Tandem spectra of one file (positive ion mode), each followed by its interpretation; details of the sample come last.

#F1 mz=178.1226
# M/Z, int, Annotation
51.9609, 42, 
58.0656, 205, C3H8N+
90.0354, 55, 
91.0543, 189, C7H7+ (C4H9NO lost)
119.0491, 610, C8H7O+ (C3H9N lost)
155.9744, 57, 
178.1220, 1000, precursor
What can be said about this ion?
Composition C11H16NO+; not identified further. Confidence 1.00. RT 2.1 min.
Chance of each structure for C11H16NO [M]+: (3-formylphenyl)methyl-trimethylazanium, C[N+](C)(C)Cc1cccc(C=O)c1 (34%); (2-formylphenyl)methyl-trimethylazanium, C[N+](C)(C)Cc1ccccc1C=O (27%); trimethyl(phenacyl)azanium, C[N+](C)(C)CC(=O)c1ccccc1 (16%); (4-formylphenyl)methyl-trimethylazanium, C[N+](C)(C)Cc1ccc(C=O)cc1 (4%); other (19%)

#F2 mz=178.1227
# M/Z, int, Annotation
58.0655, 213, C3H8N+
91.0541, 182, C7H7+ (C4H9NO lost)
119.0491, 503, C8H7O+ (C3H9N lost)
178.1223, 1000, precursor
Best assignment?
Composition C11H16NO+; not identified further. Class: Benzene and substituted derivatives. Confidence 1.00. RT 4.0 min.
Chance of each structure for C11H16NO [M]+: (3-formylphenyl)methyl-trimethylazanium, C[N+](C)(C)Cc1cccc(C=O)c1 (34%); (2-formylphenyl)methyl-trimethylazanium, C[N+](C)(C)Cc1ccccc1C=O (27%); trimethyl(phenacyl)azanium, C[N+](C)(C)CC(=O)c1ccccc1 (16%); (4-formylphenyl)methyl-trimethylazanium, C[N+](C)(C)Cc1ccc(C=O)cc1 (4%); other (19%)

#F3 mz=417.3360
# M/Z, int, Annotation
81.0700, 607, C6H9+
95.0855, 762, C7H11+
105.0699, 481, C8H9+
107.0854, 659, C8H11+
109.1012, 895, C8H13+
119.0855, 526, C9H11+
133.1010, 568, C10H13+
145.1011, 1000, C11H13+
147.1168, 650, C11H15+
159.1169, 961, C12H15+
161.1327, 473, C12H17+
173.1326, 420, C13H17+
213.1636, 737, C16H21+
399.3262, 541, C27H43O2+ (H2O lost)
What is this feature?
Composition C27H45O3+; not identified further. Confidence 1.00. RT 6.1 min.

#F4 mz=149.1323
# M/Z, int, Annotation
55.0547, 32, C4H7+ (C7H10 lost)
67.0545, 96, C5H7+ (C6H10 lost)
69.0701, 97, C5H9+ (C6H8 lost)
79.0544, 164, C6H7+ (C5H10 lost)
81.0700, 311, C6H9+ (C5H8 lost)
83.0855, 23, 
91.0541, 42, C7H7+ (C4H10 lost)
93.0698, 603, C7H9+ (C4H8 lost)
95.0854, 46, C7H11+ (C4H6 lost)
105.0696, 17, 
107.0854, 499, C8H11+ (C3H6 lost)
121.0284, 18, 
121.1011, 272, C9H13+ (C2H4 lost)
149.1324, 1000, precursor
Identity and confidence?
Composition C11H17+; not identified further. May be an in-source fragment. Confidence 1.00. RT 7.0 min.

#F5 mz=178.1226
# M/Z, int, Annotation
58.0655, 249, C3H8N+
86.0599, 97, C4H8NO+ (C7H8 lost)
91.0541, 169, C7H7+ (C4H9NO lost)
105.0557, 54, 
119.0492, 517, C8H7O+ (C3H9N lost)
178.1224, 1000, precursor
Identity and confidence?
C11H16NO+; most likely C11H15NO as [M+H]+. No structure assigned. Class: Benzene and substituted derivatives. Confidence 0.96. RT 3.3 min.

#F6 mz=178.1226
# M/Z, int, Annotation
58.0656, 218, C3H8N+
86.0600, 169, C4H8NO+ (C7H8 lost)
91.0542, 194, C7H7+ (C4H9NO lost)
91.8705, 54, 
119.0492, 458, C8H7O+ (C3H9N lost)
122.0964, 170, C8H12N+ (C3H4O lost)
146.0086, 46, 
178.1227, 1000, precursor
What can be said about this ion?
Composition C11H16NO+; not identified further. Confidence 1.00. RT 2.9 min.
Chance of each structure for C11H16NO [M]+: (3-formylphenyl)methyl-trimethylazanium, C[N+](C)(C)Cc1cccc(C=O)c1 (34%); (2-formylphenyl)methyl-trimethylazanium, C[N+](C)(C)Cc1ccccc1C=O (27%); trimethyl(phenacyl)azanium, C[N+](C)(C)CC(=O)c1ccccc1 (16%); (4-formylphenyl)methyl-trimethylazanium, C[N+](C)(C)Cc1ccc(C=O)cc1 (4%); other (19%)

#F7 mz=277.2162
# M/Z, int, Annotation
67.0546, 240, C5H7+
69.0702, 172, C5H9+
79.0544, 415, C6H7+
81.0700, 375, C6H9+
93.0699, 942, C7H9+
95.0856, 306, C7H11+
107.0855, 504, C8H11+
121.1012, 340, C9H13+
133.1011, 166, C10H13+
135.1167, 408, C10H15+
147.1166, 205, C11H15+
149.1326, 349, C11H17+
161.1324, 217, C12H17+
277.2160, 1000, precursor
Which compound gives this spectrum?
Composition C18H29O2+; not identified further. Confidence 1.00. RT 6.8 min.

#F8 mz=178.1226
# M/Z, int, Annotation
58.0655, 234, C3H8N+
64.0352, 51, 
91.0542, 150, C7H7+ (C4H9NO lost)
102.8630, 50, 
119.0492, 529, C8H7O+ (C3H9N lost)
178.1221, 1000, precursor
What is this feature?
Composition C11H16NO+; not identified further. Class: Benzene and substituted derivatives. Confidence 1.00. RT 2.5 min.
Chance of each structure for C11H16NO [M]+: (3-formylphenyl)methyl-trimethylazanium, C[N+](C)(C)Cc1cccc(C=O)c1 (34%); (2-formylphenyl)methyl-trimethylazanium, C[N+](C)(C)Cc1ccccc1C=O (27%); trimethyl(phenacyl)azanium, C[N+](C)(C)CC(=O)c1ccccc1 (16%); (4-formylphenyl)methyl-trimethylazanium, C[N+](C)(C)Cc1ccc(C=O)cc1 (4%); other (19%)

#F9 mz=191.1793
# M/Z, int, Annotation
55.0547, 35, C4H7+
67.0545, 27, C5H7+
69.0702, 123, C5H9+
81.0699, 69, C6H9+
83.0855, 74, C6H11+
93.0698, 157, C7H9+ (C7H14 lost)
95.0855, 400, C7H11+ (C7H12 lost)
97.1012, 88, C7H13+ (C7H10 lost)
107.0855, 208, C8H11+ (C6H12 lost)
109.1011, 190, C8H13+ (C6H10 lost)
121.1011, 482, C9H13+ (C5H10 lost)
135.1166, 415, C10H15+ (C4H8 lost)
149.1328, 86, C11H17+ (C3H6 lost)
191.1792, 1000, precursor
Identity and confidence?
Composition C14H23+; not identified further. Confidence 1.00. RT 7.8 min.

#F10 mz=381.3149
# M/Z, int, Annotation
69.0702, 71, C5H9+
81.0700, 71, C6H9+
95.0854, 136, C7H11+
97.1012, 61, C7H13+
105.0699, 76, C8H9+
107.0854, 79, C8H11+
109.1011, 109, C8H13+
119.0491, 67, C8H7O+
131.0854, 88, C10H11+
145.1011, 126, C11H13+
155.0855, 299, C12H11+
159.1173, 84, C12H15+
363.3046, 162, C27H39+ (H2O lost)
381.3150, 1000, precursor
Annotation?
Composition C27H41O+; not identified further. Class: Steroids and steroid derivatives. Confidence 0.98. RT 7.8 min.
Chance of each structure for C27H44O3 [M+H-2H2O]+: Calcitriol, C=C1C(=CC=C2CCCC3(C)C2CCC3C(C)CCCC(C)(C)O)CC(O)CC1O (23%); C=C1CC(O)C(O)C(O)C1=CC=C1CCCC2(C)C1CCC2C(C)CCCC(C)C (7%); C=C1C(=CC=C2C(O)CCC3(C)C2CCC3C(C)CCCC(C)C)CC(O)CC1O (6%); CC(C)CCCC(C)C1CCC2C3C(=O)C=C4CC(O)CC(O)C4(C)C3CCC12C (5%); C=C1C(=CC=C2CCCC3(C)C2CCC3C(C)CCCC(C)C)CC(O)C(O)C1O (3%); other (56%)

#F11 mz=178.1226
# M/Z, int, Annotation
58.0656, 226, C3H8N+
61.0482, 52, 
70.0947, 56, 
91.0542, 179, C7H7+ (C4H9NO lost)
119.0489, 512, C8H7O+ (C3H9N lost)
164.1787, 61, 
178.1225, 1000, precursor
Which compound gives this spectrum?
Composition C11H16NO+; not identified further. Confidence 1.00. RT 1.0 min.
Chance of each structure for C11H16NO [M]+: (3-formylphenyl)methyl-trimethylazanium, C[N+](C)(C)Cc1cccc(C=O)c1 (34%); (2-formylphenyl)methyl-trimethylazanium, C[N+](C)(C)Cc1ccccc1C=O (27%); trimethyl(phenacyl)azanium, C[N+](C)(C)CC(=O)c1ccccc1 (16%); (4-formylphenyl)methyl-trimethylazanium, C[N+](C)(C)Cc1ccc(C=O)cc1 (4%); other (19%)

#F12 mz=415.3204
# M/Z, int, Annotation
57.0704, 62, C4H9+
81.0699, 121, C6H9+
83.0856, 105, C6H11+
95.0854, 149, C7H11+
107.0854, 73, C8H11+
109.1011, 135, C8H13+
119.0855, 1000, C9H11+
135.1169, 59, C10H15+
145.1010, 79, C11H13+
159.1166, 74, C12H15+
189.0914, 231, C12H13O2+
273.2571, 77, C20H33+
397.3092, 151, C27H41O2+ (H2O lost)
415.3197, 443, precursor
Which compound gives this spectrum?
Composition C27H43O3+; not identified further. Confidence 0.99. RT 7.5 min.

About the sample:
Source given for the study: environmental samples
Mass spectrometer: Q Exactive
Preparation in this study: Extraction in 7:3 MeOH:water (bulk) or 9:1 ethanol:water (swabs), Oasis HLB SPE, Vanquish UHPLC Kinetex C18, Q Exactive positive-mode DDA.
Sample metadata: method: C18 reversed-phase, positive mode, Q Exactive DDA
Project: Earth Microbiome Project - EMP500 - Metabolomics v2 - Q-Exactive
